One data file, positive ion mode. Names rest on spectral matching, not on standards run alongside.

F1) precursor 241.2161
big peaks, above 30% of base peak	205.1936 [C15H25+ (2 H2O lost)]	223.2052 [C15H27O+ (H2O lost)]	241.2151 [C15H29O2+ (precursor)]
mid-size peaks, 5-30%	121.1011 [C9H13+ (C6H16O2 lost)]	123.1173 [C9H15+ (C6H14O2 lost)]	139.1117 [C9H15O+ (C6H14O lost)]	167.1423 [C11H19O+ (C4H10O lost)]	171.1364 [C10H19O2+ (C5H10 lost)]	206.1979	224.2082
What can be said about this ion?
Likely formula C15H28O2 ([M+H]+, ion C15H29O2+). Confidence 0.94. Retention time: 6.9 min.

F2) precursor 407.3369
big peaks, above 30% of base peak	133.0856	239.1481 [C10H23O6+ (C12H24 lost)]	407.3338 [C22H47O6+ (precursor)]
mid-size peaks, 5-30%	89.0590	177.1121	213.2198	257.2440	258.2545	301.2752	325.2704
Annotation?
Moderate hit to Laureth-5, CCCCCCCCCCCCOCCOCCOCCOCCOCCO; C22H46O6 as [M+H]+. The formula is firmer than the structure. The spectrum does not place double bonds or branches. Compound class: Organic oxygen compounds > Organooxygen compounds. Retention time: 6.7 min.

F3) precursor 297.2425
big peaks, above 30% of base peak	251.2386 [C17H31O+ (CH2O2 lost)]	279.2299 [C18H31O2+ (H2O lost)]	297.2439 [C18H33O3+ (precursor)]
mid-size peaks, 5-30%	95.0846 [C7H11+]	97.1013 [C7H13+]	149.0925	197.1612	233.2276 [C17H29+ (CH2O2 + H2O lost)]	245.2218	280.2337
Which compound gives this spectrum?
The ion is C18H33O3+. Confidence 1.00. Retention time: 6.5 min.

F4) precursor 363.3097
big peaks, above 30% of base peak	195.1230 [C8H19O5+ (C12H24 lost)]	363.3102 [C20H43O5+ (precursor)]
mid-size peaks, 5-30%	89.0599	107.0689	133.0861	177.1112	196.1288	361.2321
small peaks, below 5%	151.0971 [C6H15O4+]	169.1955 [C12H25+ (C8H18O5 lost)]
Best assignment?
[M+H]+ of C20H42O5. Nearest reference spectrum 3,6,9,12-Tetraoxatetracosan-1-ol, CCCCCCCCCCCCOCCOCCOCCOCCO; the fit is partial, so an isomer is as likely. Branching and double-bond position are not determined by this spectrum. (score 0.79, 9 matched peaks). Retention time: 6.7 min.

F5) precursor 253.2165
big peaks, above 30% of base peak	161.1306	217.1946 [C16H25+ (2 H2O lost)]	235.2047 [C16H27O+ (H2O lost)]	253.2142 [C16H29O2+ (precursor)]
mid-size peaks, 5-30%	93.0699 [C7H9+ (C9H20O2 lost)]	125.1331 [C9H17+ (C7H12O2 lost)]	139.1479 [C10H19+ (C6H10O2 lost)]	165.1249	183.1373 [C11H19O2+ (C5H10 lost)]	193.1942 [C14H25+ (C2H4O2 lost)]
What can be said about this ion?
Likely formula C16H28O2 ([M+H]+, ion C16H29O2+). Confidence 0.95. Retention time: 6.8 min.
Structure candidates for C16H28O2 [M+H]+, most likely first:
  12-pentyl-1-oxacyclododec-7-en-2-one, CCCCCC1CCCC=CCCCCC(=O)O1 (0.37)
  14-ethyl-11-methylidene-oxacyclotetradecan-2-one, C=C1CCCCCCCCC(=O)OC(CC)CC1 (0.11)
  15-ethyl-1-oxacyclopentadec-10-en-2-one, CCC1CCCC=CCCCCCCCC(=O)O1 (0.09)
  not listed (0.43)

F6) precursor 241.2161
big peaks, above 30% of base peak	205.1958 [C15H25+ (2 H2O lost)]	223.2048 [C15H27O+ (H2O lost)]	241.2163 [C15H29O2+ (precursor)]
mid-size peaks, 5-30%	125.0955 [C8H13O+ (C7H16O lost)]	135.1180	139.1113 [C9H15O+ (C6H14O lost)]	157.1225 [C9H17O2+ (C6H12 lost)]	167.1443	171.1370 [C10H19O2+ (C5H10 lost)]	185.1530 [C11H21O2+ (C4H8 lost)]
Identity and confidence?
Likely formula C15H28O2 ([M+H]+, ion C15H29O2+). Confidence 0.94. Retention time: 6.9 min.

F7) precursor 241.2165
big peaks, above 30% of base peak	205.1953 [C15H25+ (2 H2O lost)]	223.2050 [C15H27O+ (H2O lost)]	241.2160 [C15H29O2+ (precursor)]
mid-size peaks, 5-30%	95.0841 [C7H11+ (C8H18O2 lost)]	111.0773	139.1130	157.1687	167.1436 [C11H19O+ (C4H10O lost)]	206.1920	224.2070
Annotation?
Likely formula C15H28O2 ([M+H]+, ion C15H29O2+). Confidence 0.91. Retention time: 6.8 min.

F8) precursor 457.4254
big peaks, above 30% of base peak	211.2056 [C14H27O+]	229.2175 [C14H29O2+]
mid-size peaks, 5-30%	95.0864 [C7H11+]	109.1021 [C8H13+]	212.2084	230.2181	247.2274 [C14H31O3+]
small peaks, below 5%	137.1350	248.2288
What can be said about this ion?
The ion is C28H57O4+. Confidence 0.99. Retention time: 7.0 min.

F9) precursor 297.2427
big peaks, above 30% of base peak	279.2337 [C18H31O2+ (H2O lost)]
mid-size peaks, 5-30%	91.0568	95.0854 [C7H11+]	109.0988	135.1178 [C10H15+ (C8H18O3 lost)]	137.1014	155.1062 [C9H15O2+ (C9H18O lost)]	158.1874	262.2238	280.2358
Which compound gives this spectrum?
The ion is C18H33O3+. Confidence 1.00. Retention time: 6.3 min.

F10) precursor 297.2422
big peaks, above 30% of base peak	279.2313 [C18H31O2+ (H2O lost)]	297.2430 [C18H33O3+ (precursor)]
mid-size peaks, 5-30%	95.0881	113.0993	169.1228 [C10H17O2+ (C8H16O lost)]	179.1029	181.1590 [C12H21O+ (C6H12O2 lost)]	243.2059	257.2462	277.2176
What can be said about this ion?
The ion is C18H33O3+. Class: Fatty Acyls. Confidence 0.99. Retention time: 6.4 min.

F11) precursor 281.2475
big peaks, above 30% of base peak	111.1155 [C8H15+ (C10H18O2 lost)]	245.2271 [C18H29+ (2 H2O lost)]	263.2358 [C18H31O+ (H2O lost)]
mid-size peaks, 5-30%	97.0998 [C7H13+ (C11H20O2 lost)]	127.1104 [C8H15O+ (C10H18O lost)]	149.1399	165.1262 [C11H17O+ (C7H16O lost)]	247.2067 [C17H27O+ (CH6O lost)]	279.2032	281.2446 [C18H33O2+ (precursor)]
Best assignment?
The ion is C18H33O2+. Confidence 1.00. Retention time: 6.3 min.

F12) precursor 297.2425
big peaks, above 30% of base peak	279.2317 [C18H31O2+ (H2O lost)]	280.2360
mid-size peaks, 5-30%	95.0851 [C7H11+]	163.1103 [C11H15O+ (C7H18O2 lost)]	165.1270 [C11H17O+ (C7H16O2 lost)]	243.2126	257.2491	261.2185	295.2307	297.2423 [C18H33O3+ (precursor)]
Best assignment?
The ion is C18H33O3+. Confidence 1.00. Retention time: 6.3 min.

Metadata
Species: Homo sapiens
Acquired on: maXis
Preparation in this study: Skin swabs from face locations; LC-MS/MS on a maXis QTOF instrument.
Run details: time: day 14, 24 hours after use; material: facial skin swab; treatment: Colgate facial cleanser
Data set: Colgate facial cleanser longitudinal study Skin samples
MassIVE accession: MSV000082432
